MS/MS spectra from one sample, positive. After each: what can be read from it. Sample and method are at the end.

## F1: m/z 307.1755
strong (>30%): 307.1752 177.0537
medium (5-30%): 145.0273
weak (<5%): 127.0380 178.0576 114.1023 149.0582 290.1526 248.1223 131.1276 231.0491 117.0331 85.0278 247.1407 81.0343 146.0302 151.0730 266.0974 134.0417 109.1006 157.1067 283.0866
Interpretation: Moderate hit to Feruloyl agmatine, COc1cc(C=CC(=O)NCCCCN=C(N)N)ccc1O; C15H22N4O3 as [M+H]+. The formula is firmer than the structure. Class: Phenylpropanoids and polyketides / Cinnamic acids and derivatives. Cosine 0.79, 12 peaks. Retention 110 s.
Assigned peaks: 114.1023: C5H12N3+; 117.0331: C8H5O+; 131.1276: C5H15N4+; 145.0273: C9H5O2+; 149.0582: C9H9O2+; 177.0537: C10H9O3+; 247.1407: C14H19N2O2+ (CH4N2O lost); 307.1752: precursor

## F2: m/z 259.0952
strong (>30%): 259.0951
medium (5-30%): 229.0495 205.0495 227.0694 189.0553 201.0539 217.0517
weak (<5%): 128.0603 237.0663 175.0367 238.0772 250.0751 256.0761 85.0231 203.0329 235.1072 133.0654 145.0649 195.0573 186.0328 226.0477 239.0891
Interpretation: The ion is C15H15O4+. (p = 0.98). Retention 111 s.
Assigned peaks: 133.0654: C9H9O+; 145.0649: C10H9O+; 175.0367: C10H7O3+ (C5H8O lost); 189.0553: C11H9O3+ (C4H6O lost); 201.0539: C12H9O3+ (C3H6O lost); 203.0329: C11H7O4+ (C4H8 lost); 205.0495: C11H9O4+ (C4H6 lost); 227.0694: C14H11O3+ (CH4O lost); 229.0495: C13H9O4+ (C2H6 lost); 259.0951: precursor
Possible structures for C15H14O4 [M+H]+ (probability): 5-Methoxyseselin, COc1cc2c(c3oc(=O)ccc13)C=CC(C)(C)O2, p=0.11; Alloxanthoxyletin, COc1cc2oc(=O)ccc2c2c1C=CC(C)(C)O2, p=0.04; 4-methoxy-8,8-dimethylpyrano[2,3-f]chromen-2-one, COc1cc(=O)oc2c3c(ccc12)OC(C)(C)C=C3, p=0.04; not listed, p=0.81

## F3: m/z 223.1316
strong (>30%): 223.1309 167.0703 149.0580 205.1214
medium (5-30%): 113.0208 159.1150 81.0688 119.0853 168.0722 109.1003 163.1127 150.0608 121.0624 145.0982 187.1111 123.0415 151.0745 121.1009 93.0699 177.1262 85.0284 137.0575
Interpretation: The ion is C13H19O3+. (p = 1.00). Retention 116 s.
Assigned peaks: 81.0688: C6H9+; 85.0284: C4H5O2+; 93.0699: C7H9+; 109.1003: C8H13+; 113.0208: C5H5O3+; 119.0853: C9H11+; 121.0624: C8H9O+; 121.1009: C9H13+; 123.0415: C7H7O2+; 137.0575: C8H9O2+ (C5H10O lost); 149.0580: C9H9O2+ (C4H10O lost); 151.0745: C9H11O2+ (C4H8O lost); 159.1150: C12H15+ (CH2O2 + H2O lost); 167.0703: C9H11O3+ (C4H8 lost); 177.1262: C12H17O+ (CH2O2 lost); 187.1111: C13H15O+ (2 H2O lost); 205.1214: C13H17O2+ (H2O lost); 223.1309: precursor

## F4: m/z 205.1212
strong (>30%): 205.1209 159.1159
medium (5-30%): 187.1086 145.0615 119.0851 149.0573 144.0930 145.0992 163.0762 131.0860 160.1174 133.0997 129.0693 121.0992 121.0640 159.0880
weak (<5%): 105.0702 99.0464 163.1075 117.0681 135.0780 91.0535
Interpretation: The ion is C13H17O2+. (p = 1.00). Retention 116 s.
Assigned peaks: 91.0535: C7H7+; 105.0702: C8H9+; 117.0681: C9H9+ (C4H8O2 lost); 119.0851: C9H11+ (C4H6O2 lost); 121.0640: C8H9O+ (C5H8O lost); 121.0992: C9H13+ (C4H4O2 lost); 129.0693: C10H9+ (C3H8O2 lost); 131.0860: C10H11+ (C3H6O2 lost); 133.0997: C10H13+ (C3H4O2 lost); 135.0780: C9H11O+ (C4H6O lost); 145.0992: C11H13+ (C2H4O2 lost); 149.0573: C9H9O2+ (C4H8 lost); 159.1159: C12H15+ (CH2O2 lost); 187.1086: C13H15O+ (H2O lost); 205.1209: precursor

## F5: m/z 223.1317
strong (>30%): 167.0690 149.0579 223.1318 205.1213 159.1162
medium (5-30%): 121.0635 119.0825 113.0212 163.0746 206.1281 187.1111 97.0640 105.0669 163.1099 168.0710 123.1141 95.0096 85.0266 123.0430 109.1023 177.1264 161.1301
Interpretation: The ion is C13H19O3+. (p = 1.00). Retention 117 s.
Assigned peaks: 85.0266: C4H5O2+; 97.0640: C6H9O+; 113.0212: C5H5O3+; 121.0635: C8H9O+; 123.0430: C7H7O2+; 149.0579: C9H9O2+ (C4H10O lost); 159.1162: C12H15+ (CH2O2 + H2O lost); 161.1301: C12H17+ (CH2O3 lost); 163.0746: C10H11O2+ (C3H8O lost); 163.1099: C11H15O+ (C2H4O2 lost); 167.0690: C9H11O3+ (C4H8 lost); 177.1264: C12H17O+ (CH2O2 lost); 187.1111: C13H15O+ (2 H2O lost); 205.1213: C13H17O2+ (H2O lost); 223.1318: precursor

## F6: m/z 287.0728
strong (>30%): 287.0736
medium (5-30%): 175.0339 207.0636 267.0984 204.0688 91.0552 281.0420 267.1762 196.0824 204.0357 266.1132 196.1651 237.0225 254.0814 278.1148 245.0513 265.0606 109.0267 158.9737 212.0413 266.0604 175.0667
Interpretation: Unassigned. Retention 120 s.

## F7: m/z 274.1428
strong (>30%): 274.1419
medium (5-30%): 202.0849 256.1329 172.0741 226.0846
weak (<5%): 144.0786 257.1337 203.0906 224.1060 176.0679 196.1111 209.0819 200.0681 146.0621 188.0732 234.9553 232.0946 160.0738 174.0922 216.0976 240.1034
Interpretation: C16H20NO3+; most likely C16H19NO3 as [M+H]+. No structure assigned. Likely class: Quinolines and derivatives. (p = 0.93). Retention 120 s.
Assigned peaks: 144.0786: C10H10N+; 172.0741: C11H10NO+; 176.0679: C10H10NO2+ (C6H10O lost); 196.1111: C14H14N+ (C2H6O3 lost); 202.0849: C12H12NO2+ (C4H8O lost); 224.1060: C15H14NO+ (CH6O2 lost); 226.0846: C14H12NO2+ (C2H8O lost); 256.1329: C16H18NO2+ (H2O lost); 274.1419: precursor
Possible structures (probability): COc1c(CC2OC2(C)C)c(=O)n(C)c2ccccc12 as [M+H]+, p=0.14; Edulinine, COc1c(CC(O)C(C)(C)O)c(=O)n(C)c2ccccc12 as [M+H-H2O]+, p=0.11; Orijanone, COc1c(CC(=O)C(C)C)c(=O)n(C)c2ccccc12 as [M+H]+, p=0.11; COc1c2c(nc3c(C)cccc13)OC(C(C)(C)O)C2 as [M+H]+ (in silico), p=0.06; not listed, p=0.58

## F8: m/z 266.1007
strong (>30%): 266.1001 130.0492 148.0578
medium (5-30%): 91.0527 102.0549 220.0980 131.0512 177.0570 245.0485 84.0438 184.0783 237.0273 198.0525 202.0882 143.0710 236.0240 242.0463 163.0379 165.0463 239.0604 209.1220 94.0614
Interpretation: C13H16NO5+; most likely C13H15NO5 as [M+H]+. No structure assigned. Likely class: Carboxylic acids and derivatives. (p = 0.93). Retention 120 s.
Assigned peaks: 84.0438: C4H6NO+; 91.0527: C7H7+; 102.0549: C4H8NO2+; 130.0492: C5H8NO3+; 143.0710: C7H11O3+; 148.0578: C5H10NO4+; 163.0379: C9H7O3+; 198.0525: C12H8NO2+ (CH8O3 lost); 266.1001: precursor
Possible structures for C13H15NO5 [M+H]+ (probability): N-Phenylacetylglutamic acid, O=C(O)CCC(NC(=O)Cc1ccccc1)C(=O)O, p=0.29; not listed, p=0.71

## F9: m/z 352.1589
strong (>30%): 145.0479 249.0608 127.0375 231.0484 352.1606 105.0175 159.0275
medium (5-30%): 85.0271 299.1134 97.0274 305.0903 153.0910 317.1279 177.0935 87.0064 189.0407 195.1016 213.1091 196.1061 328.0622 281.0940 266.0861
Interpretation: C14H26NO9+; most likely C14H22O9 as [M+NH4]+. No structure assigned. (p = 0.95). Retention 127 s.
Assigned peaks: 85.0271: C4H5O2+; 87.0064: C3H3O3+; 97.0274: C5H5O2+; 105.0175: C3H5O4+; 127.0375: C6H7O3+; 145.0479: C6H9O4+; 153.0910: C9H13O2+; 159.0275: C6H7O5+; 195.1016: C11H15O3+; 213.1091: C11H17O4+; 266.0861: C9H16NO8+ (C5H10O lost); 299.1134: C14H19O7+ (2 H2O + NH3 lost); 352.1606: precursor
Possible structures for C14H22O9 [M+NH4]+ (probability): CC(C)=CCOC1OC(COC(=O)CC(=O)O)C(O)C(O)C1O (in silico), p=0.08; C=CC(C)(C)OC1OC(COC(=O)CC(=O)O)C(O)C(O)C1O (in silico), p=0.03; not listed, p=0.89

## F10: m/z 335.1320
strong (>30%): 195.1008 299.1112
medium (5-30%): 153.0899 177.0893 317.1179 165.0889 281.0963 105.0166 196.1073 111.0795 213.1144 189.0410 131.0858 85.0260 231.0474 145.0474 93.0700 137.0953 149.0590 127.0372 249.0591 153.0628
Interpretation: The ion is C14H23O9+. Another ion of the same compound would help confirm this. (p = 0.97). Retention 127 s.
Assigned peaks: 93.0700: C7H9+; 105.0166: C3H5O4+; 111.0795: C7H11O+; 127.0372: C6H7O3+; 131.0858: C10H11+; 137.0953: C9H13O+; 145.0474: C6H9O4+; 149.0590: C9H9O2+; 153.0899: C9H13O2+; 165.0889: C10H13O2+; 177.0893: C11H13O2+; 195.1008: C11H15O3+; 231.0474: C9H11O7+; 249.0591: C9H13O8+ (C5H10O lost); 299.1112: C14H19O7+ (2 H2O lost); 317.1179: C14H21O8+ (H2O lost)

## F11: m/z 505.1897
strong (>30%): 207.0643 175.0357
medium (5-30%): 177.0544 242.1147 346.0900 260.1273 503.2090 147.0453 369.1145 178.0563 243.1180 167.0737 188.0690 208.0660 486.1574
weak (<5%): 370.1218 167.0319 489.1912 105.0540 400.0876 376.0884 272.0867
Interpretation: C22H33O13+; most likely C22H32O13 as [M+H]+. No structure assigned. Likely class: Fatty Acyls. (p = 0.93). Retention 132 s.
Assigned peaks: 105.0540: C4H9O3+; 167.0319: C8H7O4+; 175.0357: C10H7O3+; 177.0544: C10H9O3+; 207.0643: C11H11O4+; 369.1145: C17H21O9+
Possible structures for C22H32O13 [M+H]+ (probability): COc1cc(C=CC(=O)OCC2OC(OCC(O)C(C)(O)CO)C(O)C(O)C2O)cc(OC)c1O, p=0.25; COc1cc(C=CC(=O)OCC2OC(OCC(C)(O)C(O)CO)C(O)C(O)C2O)cc(OC)c1O, p=0.09; not listed, p=0.66

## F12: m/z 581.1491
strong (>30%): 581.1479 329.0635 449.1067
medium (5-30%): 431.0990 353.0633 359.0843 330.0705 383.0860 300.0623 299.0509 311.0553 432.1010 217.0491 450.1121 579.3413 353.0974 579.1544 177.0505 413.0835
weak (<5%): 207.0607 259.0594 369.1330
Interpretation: C26H28O15, [M+H]+: 2''-O-beta-D-Xylopyranosylorientin or an isomer (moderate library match). OC1C(CO)OC(c2c(O)cc(O)c3c(=O)cc(-c4ccc(O)c(O)c4)oc23)C(OC2OCC(O)C(O)C2O)C1O. Compound class: Phenylpropanoids and polyketides > Flavonoids. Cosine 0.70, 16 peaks. Retention 133 s.
Assigned peaks: 217.0491: C12H9O4+; 259.0594: C14H11O5+; 299.0509: C16H11O6+; 329.0635: C17H13O7+; 353.0633: C19H13O7+; 413.0835: C21H17O9+; 431.0990: C14H23O15+; 449.1067: C21H21O11+; 581.1479: precursor

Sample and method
Source: Citrus sinensis
Acquired on: maXis 4G
Study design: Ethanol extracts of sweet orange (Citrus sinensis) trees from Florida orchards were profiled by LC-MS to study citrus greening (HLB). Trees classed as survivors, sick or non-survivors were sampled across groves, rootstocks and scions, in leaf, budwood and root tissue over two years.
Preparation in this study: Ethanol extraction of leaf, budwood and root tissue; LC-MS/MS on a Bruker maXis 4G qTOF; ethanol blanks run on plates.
Run details: disease rating: 5; setting: orchard grove; extract: ethanol; genotype: rootstock Swingle; material: Roots; strain: Valencia scion
Project: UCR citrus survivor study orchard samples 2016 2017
